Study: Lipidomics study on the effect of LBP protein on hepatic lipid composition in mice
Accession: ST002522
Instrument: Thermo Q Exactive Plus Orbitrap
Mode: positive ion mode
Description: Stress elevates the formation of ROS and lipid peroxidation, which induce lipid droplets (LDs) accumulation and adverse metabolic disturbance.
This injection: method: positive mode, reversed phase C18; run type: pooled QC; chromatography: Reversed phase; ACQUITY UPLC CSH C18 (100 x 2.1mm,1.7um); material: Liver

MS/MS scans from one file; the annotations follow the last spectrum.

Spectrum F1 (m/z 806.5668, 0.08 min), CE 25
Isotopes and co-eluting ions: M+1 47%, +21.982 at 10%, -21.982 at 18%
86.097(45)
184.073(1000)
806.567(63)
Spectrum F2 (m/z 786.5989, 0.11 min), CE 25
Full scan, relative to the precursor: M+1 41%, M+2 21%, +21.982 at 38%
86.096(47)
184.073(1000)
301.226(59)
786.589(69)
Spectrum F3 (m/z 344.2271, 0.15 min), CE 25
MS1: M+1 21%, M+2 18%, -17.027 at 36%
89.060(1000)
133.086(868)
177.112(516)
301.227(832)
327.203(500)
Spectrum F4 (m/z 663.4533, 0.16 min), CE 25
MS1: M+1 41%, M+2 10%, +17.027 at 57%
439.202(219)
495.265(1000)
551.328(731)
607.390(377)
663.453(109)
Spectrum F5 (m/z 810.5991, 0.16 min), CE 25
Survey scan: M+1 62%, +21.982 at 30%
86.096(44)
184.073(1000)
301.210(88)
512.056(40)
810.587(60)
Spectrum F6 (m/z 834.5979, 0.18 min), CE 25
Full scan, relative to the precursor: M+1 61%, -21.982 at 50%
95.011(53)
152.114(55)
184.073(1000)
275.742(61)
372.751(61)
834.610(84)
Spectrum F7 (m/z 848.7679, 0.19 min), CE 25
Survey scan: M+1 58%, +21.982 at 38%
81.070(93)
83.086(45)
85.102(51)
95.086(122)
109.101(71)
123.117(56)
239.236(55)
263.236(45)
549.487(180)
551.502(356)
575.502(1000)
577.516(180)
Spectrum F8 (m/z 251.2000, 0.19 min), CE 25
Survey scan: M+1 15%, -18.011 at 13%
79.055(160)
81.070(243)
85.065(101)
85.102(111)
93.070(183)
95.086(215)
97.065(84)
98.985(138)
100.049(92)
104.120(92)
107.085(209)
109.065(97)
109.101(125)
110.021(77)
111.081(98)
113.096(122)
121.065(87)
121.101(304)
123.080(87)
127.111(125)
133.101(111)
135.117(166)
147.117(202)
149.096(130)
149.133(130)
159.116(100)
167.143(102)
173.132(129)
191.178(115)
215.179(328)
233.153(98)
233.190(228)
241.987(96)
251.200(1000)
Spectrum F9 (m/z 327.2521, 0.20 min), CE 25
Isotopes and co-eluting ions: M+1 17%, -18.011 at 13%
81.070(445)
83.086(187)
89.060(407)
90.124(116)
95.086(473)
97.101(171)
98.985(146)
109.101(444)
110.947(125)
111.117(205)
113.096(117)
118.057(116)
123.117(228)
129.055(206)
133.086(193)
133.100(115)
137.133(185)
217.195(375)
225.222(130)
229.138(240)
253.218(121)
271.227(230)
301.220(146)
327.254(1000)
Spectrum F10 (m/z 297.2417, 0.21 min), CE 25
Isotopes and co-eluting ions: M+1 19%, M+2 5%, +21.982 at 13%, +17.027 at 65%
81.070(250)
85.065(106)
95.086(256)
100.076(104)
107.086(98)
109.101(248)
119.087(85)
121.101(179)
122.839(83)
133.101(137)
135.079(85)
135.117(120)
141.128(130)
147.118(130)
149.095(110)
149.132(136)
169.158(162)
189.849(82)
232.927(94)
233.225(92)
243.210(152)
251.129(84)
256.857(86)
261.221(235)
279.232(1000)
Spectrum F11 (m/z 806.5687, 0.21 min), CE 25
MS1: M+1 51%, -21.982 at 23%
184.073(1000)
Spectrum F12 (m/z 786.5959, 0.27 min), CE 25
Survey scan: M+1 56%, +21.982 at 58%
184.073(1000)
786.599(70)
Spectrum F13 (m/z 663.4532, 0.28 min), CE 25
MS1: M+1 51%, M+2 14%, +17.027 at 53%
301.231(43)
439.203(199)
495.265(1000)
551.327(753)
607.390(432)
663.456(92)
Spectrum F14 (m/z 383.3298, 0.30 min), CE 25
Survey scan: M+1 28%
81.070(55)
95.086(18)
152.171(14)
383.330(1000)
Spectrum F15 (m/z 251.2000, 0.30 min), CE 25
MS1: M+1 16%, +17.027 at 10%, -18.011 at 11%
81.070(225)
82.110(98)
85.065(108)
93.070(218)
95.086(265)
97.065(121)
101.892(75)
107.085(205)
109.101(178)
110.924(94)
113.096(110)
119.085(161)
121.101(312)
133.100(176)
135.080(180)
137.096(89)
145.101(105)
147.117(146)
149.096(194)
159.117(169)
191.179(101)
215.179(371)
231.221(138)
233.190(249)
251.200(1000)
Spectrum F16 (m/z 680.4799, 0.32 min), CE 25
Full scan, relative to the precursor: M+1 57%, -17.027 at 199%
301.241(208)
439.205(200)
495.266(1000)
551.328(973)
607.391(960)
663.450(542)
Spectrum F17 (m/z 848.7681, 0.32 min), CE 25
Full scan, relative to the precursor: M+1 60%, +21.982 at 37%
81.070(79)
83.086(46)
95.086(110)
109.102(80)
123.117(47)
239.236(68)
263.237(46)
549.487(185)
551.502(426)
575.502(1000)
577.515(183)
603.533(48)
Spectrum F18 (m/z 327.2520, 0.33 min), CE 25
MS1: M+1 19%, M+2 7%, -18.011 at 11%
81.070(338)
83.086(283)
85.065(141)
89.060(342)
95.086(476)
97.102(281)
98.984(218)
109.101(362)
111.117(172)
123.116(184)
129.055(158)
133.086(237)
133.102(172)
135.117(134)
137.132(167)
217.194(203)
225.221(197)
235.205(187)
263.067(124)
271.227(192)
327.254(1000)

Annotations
F1 (806.5668): PC 38:6, C46H80NO8P, [M+H]+; phosphatidylcholine by its class-specific fragments. Sum composition; the individual chains are not resolved.
F2 (786.5989): Composition C44H85NO8P+; not identified further. Class: Glycerophospholipids. Confidence 1.00.
F3 (344.2271): Best structure, with high confidence: heptaethylene glycol, OCCOCCOCCOCCOCCOCCOCCO (C14H30O8, [M+NH4]+). Class: Organooxygen compounds. Confidence 0.91.
Ranked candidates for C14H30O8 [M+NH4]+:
  heptaethylene glycol, OCCOCCOCCOCCOCCOCCOCCO (0.91)
  not listed (0.09)
F4 (663.4533): [M+H]+, C42H63O4P, C(C)(C)(C)c1ccc(OP(=O)(Oc2ccc(C(C)(C)C)cc2C(C)(C)C)Oc2ccc(C(C)(C)C)cc2C(C)(C)C)c(C(C)(C)C)c1, Tris(2,4-di-tert-butylphenyl)phosphate [level 2]. Belongs to Organic acids and derivatives > Organic phosphoric acids and derivatives.
F5 (810.5991): Level 3: PC 38:4 | C46H84NO8P | [M+H]+.
F6 (834.5979): phosphatidylcholine; PC 40:6; C48H84NO8P; [M+H]+.
F7 (848.7679): Level 3: TG 50:2 | C53H98O6 | [M+NH4]+. Sum composition; the individual chains are not resolved.
F8 (251.2000): Composition C16H27O2+; not identified further. Confidence 1.00.
F9 (327.2521): Composition C19H35O4+; not identified further.
F10 (297.2417): Composition C18H33O3+; not identified further.
F11 (806.5687): Level 3: PC 38:6 | C46H80NO8P | [M+H]+.
F12 (786.5959): Level 3: PC 36:2 | C44H84NO8P | [M+H]+.
F13 (663.4532): [M+H]+ of Tris(2,4-di-tert-butylphenyl)phosphate (C42H63O4P); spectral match. CC(C)(C)c1ccc(OP(=O)(Oc2ccc(C(C)(C)C)cc2C(C)(C)C)Oc2ccc(C(C)(C)C)cc2C(C)(C)C)c(C(C)(C)C)c1. Class: Organic phosphoric acids and derivatives. Co-elutes with F16, which gives this ion as a fragment: possibly formed in the source.
F14 (383.3298): Composition C27H43O+; not identified further. Class: Steroids and steroid derivatives.
Ranked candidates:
  3,5-cholestadien-7-one, CC(C)CCCC(C)C1CCC2C3C(=O)C=C4C=CCCC4(C)C3CCC12C as [M+H]+ (0.36)
  CC(C)CCCC(C)C1CCC2C3C(C=O)=C4C=CCCC4(C)C3CCC12C as [M+H]+ (0.15)
  CC(C)CCCC(C)C1CCC2C3C(O)C4OC45CC(O)CCC5(C)C3CCC12C as [M+H-2H2O]+ (0.06)
  CC(C)CCCC(C)C1CCC2C3CC=C4C(=O)C=CCC4(C)C3CCC12C as [M+H]+ (0.05)
  not listed (0.38)
F15 (251.2000): Composition C16H27O2+; not identified further. Confidence 1.00.
Ranked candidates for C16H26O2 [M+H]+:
  Sclareolide, CC1(C)CCCC2(C)C1CCC1(C)OC(=O)CC12 (0.10)
  not listed (0.90)
F16 (680.4799): Composition C42H67NO4P+; not identified further. Class: Organic phosphoric acids and derivatives. Confidence 0.91.
F17 (848.7681): [M+NH4]+ of TG 50:2, C53H98O6 (rule-based lipid annotation).
F18 (327.2520): Composition C19H35O4+; not identified further.
